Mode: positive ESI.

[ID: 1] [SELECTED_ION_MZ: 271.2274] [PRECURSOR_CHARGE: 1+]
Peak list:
271.229 = 16 <C16H31O3+ (precursor)>
235.207 = 8 <C16H27O+ (loss of 2 H2O)>
229.032 = 7
217.196 = 9
207.211 = 12 <C15H27+ (loss of CH2O2 + H2O)>
161.133 = 9
151.149 = 9 <C11H19+ (loss of C5H12O3)>
147.118 = 7 <C11H15+ (loss of C5H16O3)>
137.133 = 13 <C10H17+ (loss of C6H14O3)>
135.117 = 22 <C10H15+ (loss of C6H16O3)>
133.101 = 6 <C10H13+ (loss of C6H18O3)>
123.117 = 25 <C9H15+ (loss of C7H16O3)>
121.101 = 15 <C9H13+ (loss of C7H18O3)>
111.117 = 18 <C8H15+ (loss of C8H16O3)>
109.101 = 53 <C8H13+ (loss of C8H18O3)>
107.086 = 8 <C8H11+ (loss of C8H20O3)>
97.102 = 29 <C7H13+ (loss of C9H18O3)>
95.086 = 100 <C7H11+ (loss of C9H20O3)>
93.070 = 12 <C7H9+ (loss of C9H22O3)>
85.065 = 18 <C5H9O+ (loss of C11H22O2)>
83.086 = 54 <C6H11+ (loss of C10H20O3)>
81.070 = 61 <C6H9+ (loss of C10H22O3)>
71.086 = 9 <C5H11+>
71.049 = 15 <C4H7O+>
69.070 = 58 <C5H9+>
67.055 = 29 <C5H7+>
57.070 = 24 <C4H9+>
55.055 = 21 <C4H7+>
END
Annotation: Ion formula C16H31O3+; adduct and structure open. Class: Fatty Acyls. (p = 1.00). Retention 416 s.

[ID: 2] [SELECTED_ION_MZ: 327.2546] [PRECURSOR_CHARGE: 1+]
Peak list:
313.239 = 45 <C18H33O4+ (loss of CH2)>
277.217 = 100 <C18H29O2+ (loss of CH6O2)>
259.206 = 12 <C18H27O+ (loss of CH8O3)>
249.222 = 21 <C17H29O+ (loss of C2H6O3)>
231.212 = 20 <C17H27+ (loss of C2H8O4)>
149.133 = 14 <C11H17+ (loss of C8H18O4)>
147.117 = 14 <C11H15+ (loss of C8H20O4)>
135.117 = 30 <C10H15+ (loss of C9H20O4)>
133.101 = 18 <C10H13+ (loss of C9H22O4)>
121.102 = 47 <C9H13+>
119.086 = 16 <C9H11+>
109.101 = 24 <C8H13+>
107.086 = 30 <C8H11+>
105.070 = 12 <C8H9+>
98.984 = 11
97.102 = 25 <C7H13+>
97.065 = 11 <C6H9O+>
95.086 = 43 <C7H11+>
93.070 = 42 <C7H9+>
91.055 = 14 <C7H7+>
89.060 = 19
83.086 = 33 <C6H11+>
81.070 = 43 <C6H9+>
79.055 = 19 <C6H7+>
69.070 = 38 <C5H9+>
67.055 = 30 <C5H7+>
57.070 = 14 <C4H9+>
55.055 = 17 <C4H7+>
END
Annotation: C19H35O4+; most likely C19H34O4 as [M+H]+. No structure assigned. (p = 0.87). Retention 419 s.

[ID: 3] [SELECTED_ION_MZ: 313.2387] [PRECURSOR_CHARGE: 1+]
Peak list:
313.241 = 52 <C18H33O4+ (precursor)>
277.217 = 100 <C18H29O2+ (loss of 2 H2O)>
249.223 = 22
231.212 = 25
175.148 = 18
161.133 = 23 <C12H17+ (loss of C6H16O4)>
149.133 = 24 <C11H17+ (loss of C7H16O4)>
147.118 = 26 <C11H15+ (loss of C7H18O4)>
135.117 = 53 <C10H15+ (loss of C8H18O4)>
133.102 = 26 <C10H13+ (loss of C8H20O4)>
123.117 = 16 <C9H15+ (loss of C9H18O4)>
121.102 = 78 <C9H13+ (loss of C9H20O4)>
119.086 = 24 <C9H11+ (loss of C9H22O4)>
111.117 = 19 <C8H15+>
109.102 = 42 <C8H13+>
107.086 = 42 <C8H11+>
97.102 = 42 <C7H13+>
97.065 = 17 <C6H9O+>
95.086 = 69 <C7H11+>
93.070 = 66 <C7H9+>
91.055 = 20 <C7H7+>
83.086 = 58 <C6H11+>
81.070 = 69 <C6H9+>
79.055 = 32 <C6H7+>
69.070 = 61 <C5H9+>
67.055 = 48 <C5H7+>
57.070 = 28 <C4H9+>
55.055 = 33 <C4H7+>
END
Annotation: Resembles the [M+H-H2O]+ spectrum of FA 18:2;O3 (m/z 311.2217); the precursor differs by +H2. That gives C18H33O4+. Suggests two more hydrogens (a reduced form). Treat the relationship as a lead only. Possibly an in-source product of scan 2. Retention 421 s.

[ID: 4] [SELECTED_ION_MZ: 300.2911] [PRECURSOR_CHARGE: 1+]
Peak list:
300.291 = 19 <C18H38NO2+ (precursor)>
283.264 = 25 <C18H35O2+ (loss of NH3)>
282.281 = 8
272.296 = 7
133.086 = 8
123.117 = 4
109.101 = 6 <C8H13+ (loss of C10H25NO2)>
95.086 = 12 <C7H11+>
90.055 = 3
89.060 = 12
85.102 = 7 <C6H13+>
83.086 = 5 <C6H11+>
81.070 = 8 <C6H9+>
72.045 = 4
71.086 = 14 <C5H11+>
69.070 = 6 <C5H9+>
67.055 = 6 <C5H7+>
62.060 = 100 <C2H8NO+>
57.070 = 18 <C4H9+>
55.055 = 3 <C4H7+>
END
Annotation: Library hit: Palmitoylethanolamide; C18H37NO2; [M+H]+; CCCCCCCCCCCCCCCC(=O)NCCO. Lipid shorthand: NAE 16:0. Chain isomers are possible. Retention 432 s.

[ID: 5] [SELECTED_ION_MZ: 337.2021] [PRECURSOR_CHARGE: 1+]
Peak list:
319.265 = 12
171.103 = 18 <C9H15O3+ (loss of C10H14O2)>
153.092 = 25 <C9H13O2+ (loss of C10H16O3)>
149.097 = 100 <C10H13O+ (loss of C9H16O4)>
133.102 = 39 <C10H13+>
127.076 = 18 <C7H11O2+>
123.117 = 15 <C9H15+>
121.102 = 15 <C9H13+>
111.081 = 43 <C7H11O+>
109.101 = 30 <C8H13+>
109.065 = 20 <C7H9O+>
107.085 = 21 <C8H11+>
97.065 = 12 <C6H9O+>
95.086 = 45 <C7H11+>
93.070 = 27 <C7H9+>
91.055 = 14 <C7H7+>
85.065 = 32 <C5H9O+>
83.086 = 25 <C6H11+>
81.070 = 67 <C6H9+>
79.054 = 26 <C6H7+>
71.086 = 12 <C5H11+>
71.049 = 15 <C4H7O+>
69.070 = 31 <C5H9+>
69.034 = 18 <C4H5O+>
67.055 = 33 <C5H7+>
57.070 = 36 <C4H9+>
57.034 = 21 <C3H5O+>
55.055 = 27 <C4H7+>
END
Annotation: C19H29O5+; most likely C19H28O5 as [M+H]+. No structure assigned. (p = 0.91). Retention 440 s.

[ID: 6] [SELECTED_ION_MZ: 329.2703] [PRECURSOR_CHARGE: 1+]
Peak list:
329.271 = 33 <C19H37O4+ (precursor)>
279.233 = 30 <C18H31O2+ (loss of CH6O2)>
261.222 = 18 <C18H29O+ (loss of CH8O3)>
251.238 = 48 <C17H31O+ (loss of C2H6O3)>
233.227 = 61 <C17H29+ (loss of C2H8O4)>
163.149 = 20 <C12H19+ (loss of C7H18O4)>
149.133 = 28 <C11H17+ (loss of C8H20O4)>
137.133 = 17 <C10H17+ (loss of C9H20O4)>
135.117 = 50 <C10H15+ (loss of C9H22O4)>
125.097 = 15 <C8H13O+>
123.117 = 26 <C9H15+>
121.102 = 53 <C9H13+>
111.117 = 18 <C8H15+>
111.081 = 18 <C7H11O+>
109.102 = 43 <C8H13+>
107.086 = 33 <C8H11+>
97.102 = 47 <C7H13+>
97.065 = 23 <C6H9O+>
95.086 = 100 <C7H11+>
93.070 = 30 <C7H9+>
83.086 = 53 <C6H11+>
81.070 = 87 <C6H9+>
79.054 = 16 <C6H7+>
71.086 = 25 <C5H11+>
69.070 = 57 <C5H9+>
67.055 = 45 <C5H7+>
57.070 = 31 <C4H9+>
55.055 = 32 <C4H7+>
END
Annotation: C19H37O4+; most likely C19H36O4 as [M+H]+. No structure assigned. (p = 0.96). Retention 447 s.

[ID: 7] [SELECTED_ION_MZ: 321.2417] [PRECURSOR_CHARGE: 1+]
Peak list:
321.242 = 100 <C20H33O3+ (precursor)>
173.133 = 3 <C13H17+ (loss of C7H16O3)>
167.034 = 4
149.134 = 4
149.024 = 50
147.117 = 5 <C11H15+ (loss of C9H18O3)>
137.133 = 4 <C10H17+ (loss of C10H16O3)>
135.117 = 4 <C10H15+ (loss of C10H18O3)>
123.117 = 5 <C9H15+ (loss of C11H18O3)>
123.081 = 3 <C8H11O+ (loss of C12H22O2)>
121.102 = 7 <C9H13+>
119.086 = 3 <C9H11+>
109.102 = 13 <C8H13+>
107.086 = 7 <C8H11+>
105.070 = 3 <C8H9+>
97.102 = 5 <C7H13+>
97.065 = 4 <C6H9O+>
95.086 = 18 <C7H11+>
93.070 = 6 <C7H9+>
85.065 = 3 <C5H9O+>
83.086 = 9 <C6H11+>
81.070 = 19 <C6H9+>
79.054 = 4 <C6H7+>
71.086 = 5 <C5H11+>
69.070 = 12 <C5H9+>
67.055 = 10 <C5H7+>
57.070 = 8 <C4H9+>
55.055 = 6 <C4H7+>
END
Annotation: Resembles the [M+H-H2O]+ spectrum of FA 18:2;O (m/z 279.2319); the precursor differs by +C2H2O. Ion formula C20H33O3+. The scaffold is a hypothesis. Retention 449 s.

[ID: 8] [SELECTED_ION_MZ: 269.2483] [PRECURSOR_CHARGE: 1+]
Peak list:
269.250 = 21 <C17H33O2+ (precursor)>
251.238 = 14 <C17H31O+ (loss of H2O)>
233.227 = 30 <C17H29+ (loss of 2 H2O)>
228.233 = 20
163.149 = 21
153.128 = 14 <C10H17O+ (loss of C7H16O)>
149.133 = 23
139.112 = 14 <C9H15O+ (loss of C8H18O)>
135.117 = 28 <C10H15+ (loss of C7H18O2)>
125.096 = 18 <C8H13O+ (loss of C9H20O)>
123.117 = 18 <C9H15+ (loss of C8H18O2)>
121.101 = 27 <C9H13+ (loss of C8H20O2)>
111.117 = 25 <C8H15+ (loss of C9H18O2)>
109.102 = 34 <C8H13+ (loss of C9H20O2)>
107.086 = 27 <C8H11+ (loss of C9H22O2)>
97.102 = 61 <C7H13+ (loss of C10H20O2)>
97.065 = 20 <C6H9O+ (loss of C11H24O)>
95.086 = 62 <C7H11+ (loss of C10H22O2)>
93.070 = 32 <C7H9+ (loss of C10H24O2)>
93.037 = 15
85.101 = 26 <C6H13+ (loss of C11H20O2)>
83.086 = 80 <C6H11+ (loss of C11H22O2)>
81.070 = 50 <C6H9+ (loss of C11H24O2)>
71.086 = 55 <C5H11+ (loss of C12H22O2)>
69.070 = 100 <C5H9+>
67.055 = 33 <C5H7+>
57.070 = 69 <C4H9+>
55.055 = 49 <C4H7+>
END
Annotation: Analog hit: FA 16:1 | [M+H]+ | delta +14.0157 | +CH2. Likely C17H32O2, observed as [M+H]+. Probably one more CH2 (methylated form or homolog); the site is not known. The formula is firmer than the structure. Retention 450 s.

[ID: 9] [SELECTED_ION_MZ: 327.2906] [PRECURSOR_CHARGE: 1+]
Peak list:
291.269 = 21 <C20H35O+ (loss of 2 H2O)>
149.133 = 13 <C11H17+ (loss of C9H22O3)>
147.117 = 12 <C11H15+ (loss of C9H24O3)>
137.133 = 16 <C10H17+ (loss of C10H22O3)>
135.117 = 25 <C10H15+ (loss of C10H24O3)>
133.101 = 13 <C10H13+ (loss of C10H26O3)>
125.133 = 13
123.117 = 29 <C9H15+>
121.101 = 27 <C9H13+>
113.096 = 12 <C7H13O+>
111.117 = 35 <C8H15+>
109.101 = 52 <C8H13+>
107.086 = 16 <C8H11+>
99.081 = 23 <C6H11O+>
98.985 = 17
97.102 = 82 <C7H13+>
95.086 = 92 <C7H11+>
93.070 = 18 <C7H9+>
89.060 = 24
85.102 = 13 <C6H13+>
85.065 = 43 <C5H9O+>
83.086 = 86 <C6H11+>
81.070 = 78 <C6H9+>
71.086 = 37 <C5H11+>
69.070 = 100 <C5H9+>
67.055 = 45 <C5H7+>
57.070 = 80 <C4H9+>
55.055 = 45 <C4H7+>
END
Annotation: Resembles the [M+H]+ spectrum of FA 18:1 (m/z 283.2632); the precursor differs by +C2H4O. Likely C20H38O3, observed as [M+H]+. The link is tentative. Retention 453 s.

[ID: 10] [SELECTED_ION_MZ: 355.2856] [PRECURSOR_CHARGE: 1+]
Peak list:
355.284 = 7 <C21H39O4+ (precursor)>
323.259 = 4 <C20H35O3+ (loss of CH4O)>
305.249 = 100 <C20H33O2+ (loss of CH6O2)>
287.237 = 5 <C20H31O+ (loss of CH8O3)>
277.253 = 29 <C19H33O+ (loss of C2H6O3)>
259.242 = 6 <C19H31+ (loss of C2H8O4)>
165.128 = 7 <C11H17O+ (loss of C10H22O3)>
163.149 = 4 <C12H19+ (loss of C9H20O4)>
149.133 = 7 <C11H17+>
147.117 = 5 <C11H15+>
135.117 = 7 <C10H15+>
133.102 = 6 <C10H13+>
123.117 = 6 <C9H15+>
121.101 = 8 <C9H13+>
119.086 = 5 <C9H11+>
109.101 = 12 <C8H13+>
107.086 = 11 <C8H11+>
105.070 = 5 <C8H9+>
97.102 = 8 <C7H13+>
95.086 = 18 <C7H11+>
93.070 = 11 <C7H9+>
83.086 = 12 <C6H11+>
81.070 = 18 <C6H9+>
79.054 = 6 <C6H7+>
69.070 = 18 <C5H9+>
67.055 = 12 <C5H7+>
57.070 = 5 <C4H9+>
55.055 = 7 <C4H7+>
END
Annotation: Ion formula C21H39O4+; adduct and structure open. (p = 1.00). Retention 454 s.

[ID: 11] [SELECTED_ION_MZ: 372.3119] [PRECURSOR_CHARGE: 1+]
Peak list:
323.259 = 4 <C20H35O3+ (loss of CH7NO)>
305.249 = 100 <C20H33O2+ (loss of CH9NO2)>
277.253 = 17 <C19H33O+ (loss of C2H9NO3)>
259.243 = 4
179.143 = 3
149.133 = 4 <C11H17+>
135.117 = 4 <C10H15+>
123.117 = 4
121.101 = 5 <C9H13+>
109.101 = 7 <C8H13+>
107.086 = 5 <C8H11+>
97.102 = 4 <C7H13+>
95.086 = 11 <C7H11+>
93.070 = 7 <C7H9+>
88.076 = 5
83.086 = 6 <C6H11+>
81.070 = 9 <C6H9+>
79.054 = 3
69.070 = 9 <C5H9+>
67.055 = 6 <C5H7+>
57.070 = 4 <C4H9+>
55.055 = 5 <C4H7+>
END
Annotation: C21H42NO4+; most likely C21H38O4 as [M+NH4]+. No structure assigned. (p = 0.97). Retention 455 s.

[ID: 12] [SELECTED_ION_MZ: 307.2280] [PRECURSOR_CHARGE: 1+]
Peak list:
307.228 = 100 <C19H31O3+ (precursor)>
265.180 = 10 <C16H25O3+ (loss of C3H6)>
251.165 = 17 <C15H23O3+ (loss of C4H8)>
237.149 = 18 <C14H21O3+ (loss of C5H10)>
223.134 = 16
209.118 = 12 <C12H17O3+ (loss of C7H14)>
195.102 = 9 <C11H15O3+ (loss of C8H16)>
181.087 = 5 <C10H13O3+ (loss of C9H18)>
153.055 = 36 <C8H9O3+ (loss of C11H22)>
149.024 = 5
141.055 = 23 <C7H9O3+ (loss of C12H22)>
135.117 = 6 <C10H15+ (loss of C9H16O3)>
125.060 = 11 <C7H9O2+ (loss of C12H22O)>
125.024 = 31 <C6H5O3+ (loss of C13H26)>
121.102 = 8 <C9H13+ (loss of C10H18O3)>
109.102 = 9 <C8H13+ (loss of C11H18O3)>
107.086 = 7 <C8H11+>
97.102 = 10 <C7H13+>
95.086 = 16 <C7H11+>
93.070 = 9 <C7H9+>
83.086 = 16 <C6H11+>
81.070 = 16 <C6H9+>
79.055 = 6 <C6H7+>
69.070 = 33 <C5H9+>
69.034 = 5 <C4H5O+>
67.055 = 11 <C5H7+>
57.070 = 11 <C4H9+>
55.055 = 23 <C4H7+>
END
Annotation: Ion formula C19H31O3+; adduct and structure open. (p = 0.99). Retention 462 s.

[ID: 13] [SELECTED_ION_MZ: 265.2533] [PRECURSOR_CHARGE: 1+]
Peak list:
265.253 = 100 <C18H33O+ (precursor)>
247.243 = 40 <C18H31+ (loss of H2O)>
163.149 = 10 <C12H19+ (loss of C6H14O)>
151.149 = 7 <C11H19+ (loss of C7H14O)>
149.133 = 19 <C11H17+ (loss of C7H16O)>
137.133 = 8 <C10H17+ (loss of C8H16O)>
135.117 = 32 <C10H15+ (loss of C8H18O)>
123.117 = 15 <C9H15+ (loss of C9H18O)>
121.102 = 33 <C9H13+ (loss of C9H20O)>
111.117 = 22 <C8H15+ (loss of C10H18O)>
111.081 = 14 <C7H11O+ (loss of C11H22)>
109.102 = 34 <C8H13+ (loss of C10H20O)>
107.086 = 20 <C8H11+ (loss of C10H22O)>
97.102 = 58 <C7H13+ (loss of C11H20O)>
97.065 = 13 <C6H9O+ (loss of C12H24)>
95.086 = 59 <C7H11+ (loss of C11H22O)>
93.070 = 21 <C7H9+ (loss of C11H24O)>
85.102 = 8 <C6H13+ (loss of C12H20O)>
85.065 = 6 <C5H9O+ (loss of C13H24)>
83.086 = 64 <C6H11+ (loss of C12H22O)>
81.070 = 57 <C6H9+ (loss of C12H24O)>
79.054 = 10 <C6H7+ (loss of C12H26O)>
71.086 = 17 <C5H11+ (loss of C13H22O)>
71.049 = 8 <C4H7O+ (loss of C14H26)>
69.070 = 69 <C5H9+ (loss of C13H24O)>
67.055 = 29 <C5H7+ (loss of C13H26O)>
57.070 = 27 <C4H9+>
55.055 = 39 <C4H7+>
END
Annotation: Ion formula C18H33O+; adduct and structure open. (p = 1.00). Retention 472 s.

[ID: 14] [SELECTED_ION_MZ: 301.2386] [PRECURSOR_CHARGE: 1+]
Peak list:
301.241 = 27 <C17H33O4+ (precursor)>
251.201 = 22 <C16H27O2+ (loss of CH6O2)>
223.207 = 59
215.180 = 17 <C16H23+ (loss of CH10O4)>
205.196 = 96 <C15H25+ (loss of C2H8O4)>
163.149 = 18 <C12H19+ (loss of C5H14O4)>
149.133 = 48 <C11H17+ (loss of C6H16O4)>
139.112 = 25 <C9H15O+ (loss of C8H18O3)>
135.117 = 65 <C10H15+ (loss of C7H18O4)>
133.101 = 17 <C10H13+ (loss of C7H20O4)>
123.117 = 44 <C9H15+ (loss of C8H18O4)>
121.102 = 80 <C9H13+ (loss of C8H20O4)>
111.117 = 16 <C8H15+ (loss of C9H18O4)>
111.081 = 20 <C7H11O+ (loss of C10H22O3)>
109.101 = 58 <C8H13+ (loss of C9H20O4)>
107.086 = 41 <C8H11+ (loss of C9H22O4)>
97.102 = 47 <C7H13+>
97.065 = 31 <C6H9O+>
95.086 = 100 <C7H11+>
93.070 = 45 <C7H9+>
83.086 = 79 <C6H11+>
81.070 = 94 <C6H9+>
79.054 = 26 <C6H7+>
71.086 = 23 <C5H11+>
69.070 = 96 <C5H9+>
67.055 = 53 <C5H7+>
57.070 = 38 <C4H9+>
55.055 = 46 <C4H7+>
END
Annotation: C17H33O4+; most likely C17H32O4 as [M+H]+. No structure assigned. (p = 0.93). Retention 472 s.

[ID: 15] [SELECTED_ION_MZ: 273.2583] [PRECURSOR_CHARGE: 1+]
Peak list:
273.258 = 32 <C20H33+ (precursor)>
217.196 = 8
203.180 = 8 <C15H23+ (loss of C5H10)>
191.180 = 17 <C14H23+ (loss of C6H10)>
189.164 = 5 <C14H21+ (loss of C6H12)>
177.164 = 12 <C13H21+ (loss of C7H12)>
175.149 = 6 <C13H19+ (loss of C7H14)>
163.149 = 100 <C12H19+ (loss of C8H14)>
161.133 = 6 <C12H17+ (loss of C8H16)>
149.133 = 33 <C11H17+ (loss of C9H16)>
147.117 = 6 <C11H15+ (loss of C9H18)>
135.117 = 13 <C10H15+ (loss of C10H18)>
133.101 = 5 <C10H13+ (loss of C10H20)>
123.117 = 11 <C9H15+ (loss of C11H18)>
121.102 = 19 <C9H13+ (loss of C11H20)>
119.086 = 5 <C9H11+ (loss of C11H22)>
111.117 = 5 <C8H15+ (loss of C12H18)>
109.102 = 25 <C8H13+ (loss of C12H20)>
107.086 = 24 <C8H11+ (loss of C12H22)>
105.070 = 4 <C8H9+ (loss of C12H24)>
97.102 = 5 <C7H13+ (loss of C13H20)>
95.086 = 26 <C7H11+ (loss of C13H22)>
93.070 = 13 <C7H9+ (loss of C13H24)>
83.086 = 10 <C6H11+ (loss of C14H22)>
81.070 = 22 <C6H9+ (loss of C14H24)>
69.070 = 24 <C5H9+>
67.055 = 6 <C5H7+>
55.055 = 5 <C4H7+>
END
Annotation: Ion formula C20H33+; adduct and structure open. (p = 1.00). Retention 478 s.

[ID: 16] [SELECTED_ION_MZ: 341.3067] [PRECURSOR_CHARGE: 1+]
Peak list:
305.285 = 18 <C21H37O+ (loss of 2 H2O)>
305.248 = 33
149.133 = 17 <C11H17+ (loss of C10H24O3)>
147.117 = 13
137.133 = 14 <C10H17+>
135.117 = 29 <C10H15+>
133.101 = 16
125.133 = 13 <C9H17+>
123.117 = 26 <C9H15+>
121.102 = 40 <C9H13+>
119.086 = 16
111.117 = 42 <C8H15+>
109.102 = 52 <C8H13+>
107.086 = 23 <C8H11+>
99.081 = 22 <C6H11O+>
97.102 = 79 <C7H13+>
95.086 = 89 <C7H11+>
93.070 = 27 <C7H9+>
85.101 = 14 <C6H13+>
85.065 = 43 <C5H9O+>
83.086 = 96 <C6H11+>
81.070 = 80 <C6H9+>
79.055 = 12 <C6H7+>
71.086 = 41 <C5H11+>
69.070 = 100 <C5H9+>
67.055 = 44 <C5H7+>
57.070 = 83 <C4H9+>
55.055 = 43 <C4H7+>
END
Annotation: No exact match. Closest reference: FA 22:1 ([M+H]+ 339.3258), shifted by +1.9793 (+O -CH2). Formula C21H40O3, [M+H]+. Retention 479 s.

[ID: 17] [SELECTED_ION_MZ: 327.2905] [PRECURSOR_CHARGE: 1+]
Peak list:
277.253 = 22
259.243 = 40
175.149 = 15
163.149 = 18 <C12H19+ (loss of C8H20O3)>
161.133 = 21
147.117 = 19
137.132 = 22 <C10H17+ (loss of C10H22O3)>
135.117 = 17 <C10H15+ (loss of C10H24O3)>
133.101 = 15 <C10H13+ (loss of C10H26O3)>
133.086 = 17
123.117 = 44 <C9H15+>
121.101 = 29 <C9H13+>
111.117 = 29 <C8H15+>
109.101 = 62 <C8H13+>
107.086 = 22 <C8H11+>
98.985 = 28
97.102 = 62 <C7H13+>
95.086 = 100 <C7H11+>
93.070 = 25 <C7H9+>
89.060 = 44
85.065 = 23 <C5H9O+>
83.086 = 78 <C6H11+>
81.070 = 86 <C6H9+>
71.086 = 29 <C5H11+>
69.070 = 88 <C5H9+>
67.055 = 44 <C5H7+>
57.070 = 52 <C4H9+>
55.055 = 39 <C4H7+>
END
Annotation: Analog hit: MG 18:1 | [M+H-H2O]+ | delta -12.0000 | -C. That gives C20H39O3+. Treat the relationship as a lead only. Retention 493 s.

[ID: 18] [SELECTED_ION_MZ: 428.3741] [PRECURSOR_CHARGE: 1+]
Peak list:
379.322 = 58 <C24H43O3+ (loss of CH7NO)>
361.311 = 60 <C24H41O2+ (loss of CH9NO2)>
343.301 = 23 <C24H39O+ (loss of CH11NO3)>
333.316 = 35 <C23H41O+ (loss of C2H9NO3)>
315.306 = 29
295.264 = 28 <C19H35O2+ (loss of C6H15NO2)>
281.248 = 14 <C18H33O2+ (loss of C7H17NO2)>
271.228 = 15 <C16H31O3+ (loss of C9H19NO)>
151.149 = 15 <C11H19+>
149.133 = 16 <C11H17+>
137.133 = 15 <C10H17+>
135.117 = 37 <C10H15+>
123.117 = 49 <C9H15+>
121.101 = 31 <C9H13+>
109.101 = 61 <C8H13+>
107.086 = 22 <C8H11+>
99.081 = 18 <C6H11O+>
97.101 = 28 <C7H13+>
95.086 = 90 <C7H11+>
93.070 = 24 <C7H9+>
85.065 = 28 <C5H9O+>
83.086 = 36 <C6H11+>
81.070 = 100 <C6H9+>
71.086 = 18 <C5H11+>
69.070 = 35 <C5H9+>
67.054 = 39 <C5H7+>
57.070 = 34 <C4H9+>
55.055 = 18 <C4H7+>
END
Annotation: Ion formula C25H50NO4+; adduct and structure open. (p = 1.00). Retention 496 s.

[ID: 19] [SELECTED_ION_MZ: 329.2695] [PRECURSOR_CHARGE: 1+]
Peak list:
315.254 = 70 <C18H35O4+ (loss of CH2)>
265.216 = 25 <C17H29O2+ (loss of C2H8O2)>
247.207 = 17
237.222 = 44 <C16H29O+ (loss of C3H8O3)>
219.211 = 67 <C16H27+ (loss of C3H10O4)>
163.149 = 19 <C12H19+ (loss of C7H18O4)>
149.133 = 27 <C11H17+ (loss of C8H20O4)>
147.117 = 19 <C11H15+ (loss of C8H22O4)>
137.132 = 20 <C10H17+ (loss of C9H20O4)>
135.117 = 55 <C10H15+ (loss of C9H22O4)>
125.096 = 19 <C8H13O+>
123.117 = 36 <C9H15+>
121.101 = 52 <C9H13+>
109.101 = 61 <C8H13+>
107.086 = 42 <C8H11+>
98.984 = 40
97.101 = 47 <C7H13+>
97.065 = 22 <C6H9O+>
95.086 = 93 <C7H11+>
93.070 = 29 <C7H9+>
83.086 = 64 <C6H11+>
81.070 = 100 <C6H9+>
79.054 = 20 <C6H7+>
71.086 = 26 <C5H11+>
69.070 = 67 <C5H9+>
67.054 = 48 <C5H7+>
57.070 = 37 <C4H9+>
55.055 = 42 <C4H7+>
END
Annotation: C19H37O4+; most likely C19H36O4 as [M+H]+. No structure assigned. (p = 0.99). Retention 499 s.

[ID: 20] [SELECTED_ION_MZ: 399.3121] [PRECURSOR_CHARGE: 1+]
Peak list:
353.270 = 40 <C21H37O4+ (loss of C2H6O)>
335.260 = 100 <C21H35O3+ (loss of C2H8O2)>
317.249 = 48
307.264 = 43 <C20H35O2+ (loss of C3H8O3)>
299.239 = 10
289.254 = 20 <C20H33O+ (loss of C3H10O4)>
279.269 = 32 <C19H35O+ (loss of C4H8O4)>
149.133 = 11 <C11H17+>
135.117 = 24 <C10H15+>
133.102 = 14 <C10H13+>
123.117 = 17 <C9H15+>
121.102 = 30 <C9H13+>
119.086 = 13 <C9H11+>
111.044 = 71 <C6H7O2+>
109.102 = 39 <C8H13+>
107.086 = 25 <C8H11+>
97.102 = 18 <C7H13+>
95.086 = 69 <C7H11+>
93.070 = 28 <C7H9+>
83.086 = 26 <C6H11+>
83.049 = 23 <C5H7O+>
81.070 = 57 <C6H9+>
79.054 = 17 <C6H7+>
71.086 = 11 <C5H11+>
69.070 = 31 <C5H9+>
67.055 = 35 <C5H7+>
57.070 = 18 <C4H9+>
55.055 = 19 <C4H7+>
END
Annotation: C23H43O5+; most likely C23H42O5 as [M+H]+. No structure assigned. (p = 0.91). Retention 501 s.
Possible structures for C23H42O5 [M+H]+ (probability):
CCCCCCCCCCCCCCCC1(OC)C=CC(CC(=O)OC)OO1, p=0.43
other, p=0.57

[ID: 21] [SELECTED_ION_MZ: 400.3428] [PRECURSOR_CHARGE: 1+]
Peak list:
333.280 = 100 <C22H37O2+ (loss of CH9NO2)>
305.285 = 18 <C21H37O+ (loss of C2H9NO3)>
149.133 = 4
135.117 = 4 <C10H15+>
133.102 = 3
121.101 = 5 <C9H13+>
109.101 = 7 <C8H13+>
107.086 = 5 <C8H11+>
97.101 = 5 <C7H13+>
95.086 = 10 <C7H11+>
93.070 = 5 <C7H9+>
83.086 = 6 <C6H11+>
81.070 = 10 <C6H9+>
69.070 = 7 <C5H9+>
67.054 = 6 <C5H7+>
57.070 = 4 <C4H9+>
55.055 = 4
END
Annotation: Ion formula C23H46NO4+; adduct and structure open. (p = 1.00). Retention 506 s.

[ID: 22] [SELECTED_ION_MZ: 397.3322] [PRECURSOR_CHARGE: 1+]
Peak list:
365.306 = 67 <C23H41O3+ (loss of CH4O)>
361.311 = 63 <C24H41O2+ (loss of 2 H2O)>
347.296 = 41 <C23H39O2+ (loss of CH6O2)>
343.301 = 15 <C24H39O+ (loss of 3 H2O)>
337.311 = 30 <C22H41O2+ (loss of C2H4O2)>
149.133 = 26 <C11H17+>
147.117 = 15 <C11H15+>
135.117 = 48 <C10H15+>
133.101 = 20 <C10H13+>
123.117 = 23 <C9H15+>
121.101 = 62 <C9H13+>
119.086 = 20 <C9H11+>
111.117 = 17 <C8H15+>
109.101 = 55 <C8H13+>
107.086 = 40 <C8H11+>
97.102 = 43 <C7H13+>
95.086 = 100 <C7H11+>
93.070 = 50 <C7H9+>
91.054 = 16 <C7H7+>
85.065 = 21 <C5H9O+>
83.086 = 59 <C6H11+>
81.070 = 92 <C6H9+>
79.054 = 29 <C6H7+>
71.086 = 24 <C5H11+>
69.070 = 63 <C5H9+>
67.054 = 62 <C5H7+>
57.070 = 40 <C4H9+>
55.055 = 34 <C4H7+>
END
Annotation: Ion formula C24H45O4+; adduct and structure open. (p = 0.97). Retention 506 s.

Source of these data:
Source: Labrenzia alba
Acquired on: Q Exactive Plus
Study design: Extracts of marine coral-associated bacterial isolates grown on different media were profiled by LC-MS/MS for molecular networking. The design is a survey of isolates rather than a controlled comparison.
Preparation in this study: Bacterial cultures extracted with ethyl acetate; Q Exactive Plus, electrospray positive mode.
This injection: extract: ethyl acetate; method: Q Exactive Plus, positive ESI; material: bacterial culture extract from marine coral isolate
Study: 18 Bacterial Strains 03092020
Accession: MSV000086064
